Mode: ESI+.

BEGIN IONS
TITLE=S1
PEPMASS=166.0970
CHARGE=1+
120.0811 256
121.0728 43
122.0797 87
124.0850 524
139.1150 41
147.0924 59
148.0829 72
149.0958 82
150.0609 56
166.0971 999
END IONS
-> C8H12N3O+; most likely C8H11N3O as [M+H]+. No structure assigned. RT = 8.6 min

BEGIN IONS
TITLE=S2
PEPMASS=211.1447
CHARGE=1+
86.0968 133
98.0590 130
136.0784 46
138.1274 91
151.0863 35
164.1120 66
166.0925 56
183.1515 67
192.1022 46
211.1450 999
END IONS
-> Fragment formulas: 98.0590 C5H8NO+, 86.0968 C5H12N+. C11H19N2O2+; most likely C11H18N2O2 as [M+H]+. No structure assigned. Likely class: Carboxylic acids and derivatives. RT = 5.0 min.
Ranked candidates for C11H18N2O2 [M+H]+: Cyclo(proline-leucine), CC(C)CC1NC(=O)C2CCCN2C1=O (0.43); CCCCC1NC(=O)C2CCCN2C1=O (0.13); something else (0.44)

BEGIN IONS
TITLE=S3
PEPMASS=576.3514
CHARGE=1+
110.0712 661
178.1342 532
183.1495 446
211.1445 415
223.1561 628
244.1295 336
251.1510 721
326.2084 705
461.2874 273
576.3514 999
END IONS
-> C28H46N7O6+; most likely C28H45N7O6 as [M+H]+. No structure assigned. RT = 2.5 min.
Ranked candidates for C28H45N7O6 [M+H]+: CC(C)CC(NC(=O)C1CCCN1C(=O)C(CC(C)C)NC(=O)C(N)Cc1cnc[nH]1)C(=O)N1CCCC1C(=O)O (0.13); CCC(C)C(NC(=O)C1CCCN1C(=O)C(NC(=O)C(N)Cc1cnc[nH]1)C(C)CC)C(=O)N1CCCC1C(=O)O (in silico) (0.04); CCC(C)C(NC(=O)C(N)Cc1cnc[nH]1)C(=O)N1CCCC1C(=O)NC(CC(C)C)C(=O)N1CCCC1C(=O)O (in silico) (0.03); something else (0.80)

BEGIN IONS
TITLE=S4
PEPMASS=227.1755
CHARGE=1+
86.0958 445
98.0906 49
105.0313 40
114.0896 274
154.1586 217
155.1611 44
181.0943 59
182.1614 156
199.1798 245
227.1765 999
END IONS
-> The ion is C12H23N2O2+. RT = 2.8 min

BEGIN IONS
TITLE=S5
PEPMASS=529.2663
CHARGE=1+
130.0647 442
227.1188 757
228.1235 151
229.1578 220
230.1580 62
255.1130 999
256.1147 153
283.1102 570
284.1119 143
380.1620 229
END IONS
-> The ion is C27H37N4O7+. This ion alone may not settle the call. RT = 3.0 min

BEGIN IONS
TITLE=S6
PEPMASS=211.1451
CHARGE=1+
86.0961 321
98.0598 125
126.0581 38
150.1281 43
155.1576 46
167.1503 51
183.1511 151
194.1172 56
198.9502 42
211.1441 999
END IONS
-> The ion is C11H19N2O2+. RT = 3.6 min.
Ranked candidates for C11H18N2O2 [M+H]+: Cyclo(proline-leucine), CC(C)CC1NC(=O)C2CCCN2C1=O (0.26); CCCCC1NC(=O)C2CCCN2C1=O (0.04); something else (0.70)

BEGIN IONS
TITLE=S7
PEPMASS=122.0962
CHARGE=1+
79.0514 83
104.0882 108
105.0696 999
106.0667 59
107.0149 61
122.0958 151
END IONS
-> The ion is C8H12N+. RT = 6.3 min

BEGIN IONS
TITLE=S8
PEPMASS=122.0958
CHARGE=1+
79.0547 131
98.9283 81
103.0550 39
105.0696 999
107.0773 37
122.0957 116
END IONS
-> The ion is C8H12N+. RT = 6.2 min

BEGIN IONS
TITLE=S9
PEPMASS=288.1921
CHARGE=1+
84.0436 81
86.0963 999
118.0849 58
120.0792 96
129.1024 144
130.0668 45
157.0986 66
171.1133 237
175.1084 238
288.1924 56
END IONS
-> C13H26N3O4+; most likely C13H25N3O4 as [M+H]+. No structure assigned. Likely class: Polypeptides. RT = 2.2 min.
Ranked candidates for C13H25N3O4 [M+H]+: Leu-Gly-Val, CC(C)CC(N)C(=O)NCC(=O)NC(C(=O)O)C(C)C (0.28); Ile-Gly-Val, CCC(C)C(N)C(=O)NCC(=O)NC(C(=O)O)C(C)C (0.17); something else (0.55)

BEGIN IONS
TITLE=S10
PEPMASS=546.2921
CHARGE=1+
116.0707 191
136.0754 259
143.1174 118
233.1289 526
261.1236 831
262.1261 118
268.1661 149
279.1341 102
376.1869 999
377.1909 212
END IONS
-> C27H40N5O7+; most likely C27H39N5O7 as [M+H]+. No structure assigned. Likely class: Polypeptides. RT = 2.4 min.
Ranked candidates for C27H39N5O7 [M+H]+: CC(N)C(=O)NC(C(=O)N1CCCC1C(=O)NC(Cc1ccc(O)cc1)C(=O)N1CCCC1C(=O)O)C(C)C (0.09); CCC(C)C(NC(=O)CN)C(=O)N1CCCC1C(=O)NC(Cc1ccc(O)cc1)C(=O)N1CCCC1C(=O)O (in silico) (0.03); something else (0.88)

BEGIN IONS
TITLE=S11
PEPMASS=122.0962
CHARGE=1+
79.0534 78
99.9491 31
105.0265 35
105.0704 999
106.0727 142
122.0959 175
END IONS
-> Main product ions: 105.0704 C8H9+, 79.0534 C6H7+. The ion is C8H12N+. RT = 5.7 min

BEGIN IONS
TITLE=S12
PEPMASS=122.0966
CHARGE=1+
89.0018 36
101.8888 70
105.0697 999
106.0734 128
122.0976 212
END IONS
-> The ion is C8H12N+. RT = 6.1 min

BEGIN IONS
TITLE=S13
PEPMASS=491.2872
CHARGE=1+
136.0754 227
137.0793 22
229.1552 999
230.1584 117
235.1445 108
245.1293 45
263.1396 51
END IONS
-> The ion is C25H39N4O6+. RT = 2.5 min

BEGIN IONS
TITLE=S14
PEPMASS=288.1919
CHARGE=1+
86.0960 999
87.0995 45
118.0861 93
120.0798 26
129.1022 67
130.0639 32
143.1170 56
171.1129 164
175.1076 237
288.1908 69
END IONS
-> Peaks explained: 175.1076 C7H15N2O3+, 171.1129 C8H15N2O2+, 118.0861 C5H12NO2+, 86.0960 C5H12N+. C13H26N3O4+; most likely C13H25N3O4 as [M+H]+. No structure assigned. Likely class: Polypeptides. RT = 2.2 min.
Ranked candidates for C13H25N3O4 [M+H]+: Leu-Gly-Val, CC(C)CC(N)C(=O)NCC(=O)NC(C(=O)O)C(C)C (0.28); Ile-Gly-Val, CCC(C)C(N)C(=O)NCC(=O)NC(C(=O)O)C(C)C (0.17); something else (0.55)

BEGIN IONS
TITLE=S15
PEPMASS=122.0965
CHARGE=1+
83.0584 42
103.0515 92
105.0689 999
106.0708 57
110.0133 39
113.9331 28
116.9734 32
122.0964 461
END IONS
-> The ion is C8H12N+. Likely class: Benzene and substituted derivatives. RT = 6.4 min

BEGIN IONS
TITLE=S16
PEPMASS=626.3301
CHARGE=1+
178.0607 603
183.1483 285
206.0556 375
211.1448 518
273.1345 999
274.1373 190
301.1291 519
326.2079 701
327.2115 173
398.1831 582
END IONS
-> C31H44N7O7+; most likely C31H43N7O7 as [M+H]+. No structure assigned. RT = 3.2 min

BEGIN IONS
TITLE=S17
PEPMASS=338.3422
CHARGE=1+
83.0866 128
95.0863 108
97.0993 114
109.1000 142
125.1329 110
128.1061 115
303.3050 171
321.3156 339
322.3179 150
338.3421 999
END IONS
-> Lipid FA 22:1 amide (C22H43NO, [M+H]+); chains and positions are not fixed. RT = 7.8 min

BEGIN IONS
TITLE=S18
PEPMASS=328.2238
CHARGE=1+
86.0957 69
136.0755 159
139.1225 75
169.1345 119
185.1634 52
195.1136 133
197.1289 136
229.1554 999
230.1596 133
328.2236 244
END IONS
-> C16H30N3O4+; most likely C16H29N3O4 as [M+H]+. No structure assigned. Likely class: Carboxylic acids and derivatives. RT = 2.3 min.
Ranked candidates for C16H29N3O4 [M+H]+: Diprotin B, CC(C)CC(NC(=O)C1CCCN1C(=O)C(N)C(C)C)C(=O)O (0.44); CCC(C)C(NC(=O)C1CCCN1C(=O)C(N)C(C)C)C(=O)O (0.30); something else (0.26)

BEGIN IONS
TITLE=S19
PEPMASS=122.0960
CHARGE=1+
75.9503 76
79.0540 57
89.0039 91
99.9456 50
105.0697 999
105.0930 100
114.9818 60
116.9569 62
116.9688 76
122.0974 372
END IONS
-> Main product ions: 105.0697 C8H9+, 79.0540 C6H7+. The ion is C8H12N+. RT = 12.2 min

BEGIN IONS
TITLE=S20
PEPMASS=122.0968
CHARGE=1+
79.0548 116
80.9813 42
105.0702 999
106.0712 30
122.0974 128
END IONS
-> The ion is C8H12N+. Likely class: Benzene and substituted derivatives. RT = 3.0 min

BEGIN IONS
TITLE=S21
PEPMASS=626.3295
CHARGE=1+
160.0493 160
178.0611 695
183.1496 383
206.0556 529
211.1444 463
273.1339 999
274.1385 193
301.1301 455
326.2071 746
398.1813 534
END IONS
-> C31H44N7O7+; most likely C31H43N7O7 as [M+H]+. No structure assigned. Likely class: Carboxylic acids and derivatives. RT = 3.1 min

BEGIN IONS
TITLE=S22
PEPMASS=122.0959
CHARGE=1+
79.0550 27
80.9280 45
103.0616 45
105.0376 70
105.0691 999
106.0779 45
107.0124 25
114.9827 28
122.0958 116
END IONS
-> The ion is C8H12N+. Likely class: Benzene and substituted derivatives. RT = 5.5 min

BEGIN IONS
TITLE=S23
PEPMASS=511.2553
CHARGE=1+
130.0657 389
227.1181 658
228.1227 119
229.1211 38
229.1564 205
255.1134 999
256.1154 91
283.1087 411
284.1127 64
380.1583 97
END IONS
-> C27H35N4O6+; most likely C27H34N4O6 as [M+H]+. No structure assigned. RT = 3.0 min

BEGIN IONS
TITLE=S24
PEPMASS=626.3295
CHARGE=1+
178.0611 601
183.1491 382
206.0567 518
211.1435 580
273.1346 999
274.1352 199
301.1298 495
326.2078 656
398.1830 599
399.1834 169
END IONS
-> C31H44N7O7+; most likely C31H43N7O7 as [M+H]+. No structure assigned. RT = 3.1 min

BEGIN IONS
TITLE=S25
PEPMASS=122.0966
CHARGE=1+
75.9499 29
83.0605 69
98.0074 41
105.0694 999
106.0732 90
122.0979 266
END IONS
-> The ion is C8H12N+. Likely class: Benzene and substituted derivatives. RT = 5.9 min

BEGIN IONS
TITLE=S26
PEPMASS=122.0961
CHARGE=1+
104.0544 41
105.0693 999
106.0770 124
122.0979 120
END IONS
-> The ion is C8H12N+. RT = 6.0 min

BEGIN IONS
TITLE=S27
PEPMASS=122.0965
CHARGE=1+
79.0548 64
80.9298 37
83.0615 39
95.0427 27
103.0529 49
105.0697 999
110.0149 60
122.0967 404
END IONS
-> The ion is C8H12N+. Likely class: Benzene and substituted derivatives. RT = 5.7 min

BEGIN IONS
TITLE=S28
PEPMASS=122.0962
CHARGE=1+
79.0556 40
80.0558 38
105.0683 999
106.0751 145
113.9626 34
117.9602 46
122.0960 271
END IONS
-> Fragment formulas: 105.0683 C8H9+, 79.0556 C6H7+. The ion is C8H12N+. Likely class: Benzene and substituted derivatives. RT = 4.1 min

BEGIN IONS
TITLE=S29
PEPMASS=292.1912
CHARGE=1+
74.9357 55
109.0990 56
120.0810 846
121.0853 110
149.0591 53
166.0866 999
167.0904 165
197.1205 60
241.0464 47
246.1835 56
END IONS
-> Tentative: Phe-C8:0 (C17H25NO3, [M+H]+), CCCCCCCC(=O)NC(Cc1ccccc1)C(=O)O, or a close isomer. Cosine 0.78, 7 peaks. RT = 3.9 min

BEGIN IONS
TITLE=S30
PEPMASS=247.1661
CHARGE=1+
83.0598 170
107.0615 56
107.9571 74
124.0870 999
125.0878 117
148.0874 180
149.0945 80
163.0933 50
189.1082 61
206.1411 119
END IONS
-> The ion is C12H19N6+. RT = 9.9 min

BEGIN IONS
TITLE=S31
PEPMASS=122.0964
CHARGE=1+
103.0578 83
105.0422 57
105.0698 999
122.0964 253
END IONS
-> The ion is C8H12N+. RT = 6.5 min

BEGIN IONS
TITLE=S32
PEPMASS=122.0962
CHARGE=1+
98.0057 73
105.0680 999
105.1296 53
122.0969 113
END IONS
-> The ion is C8H12N+. RT = 6.2 min

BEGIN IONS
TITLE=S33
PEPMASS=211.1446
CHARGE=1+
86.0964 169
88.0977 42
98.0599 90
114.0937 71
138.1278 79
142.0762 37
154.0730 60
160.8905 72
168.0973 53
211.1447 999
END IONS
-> Fragment formulas: 98.0599 C5H8NO+, 86.0964 C5H12N+. Cyclo(proline-leucine), CC(C)CC1NC(=O)C2CCCN2C1=O or a close isomer (C11H18N2O2, [M+H]+). Likely class: Carboxylic acids and derivatives. RT = 5.2 min.
Ranked candidates for C11H18N2O2 [M+H]+: Cyclo(proline-leucine), CC(C)CC1NC(=O)C2CCCN2C1=O (0.43); CCCCC1NC(=O)C2CCCN2C1=O (0.07); something else (0.50)

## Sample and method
Species named by the depositors: Escherichia coli
Instrument: maXis 4G
Extract: solid-phase extraction, methanol eluate
Material: culture supernatant
Medium: tryptic soy broth
Title: AMG Bloom Attack
Tags: bacteria, cultures, bloom
Repository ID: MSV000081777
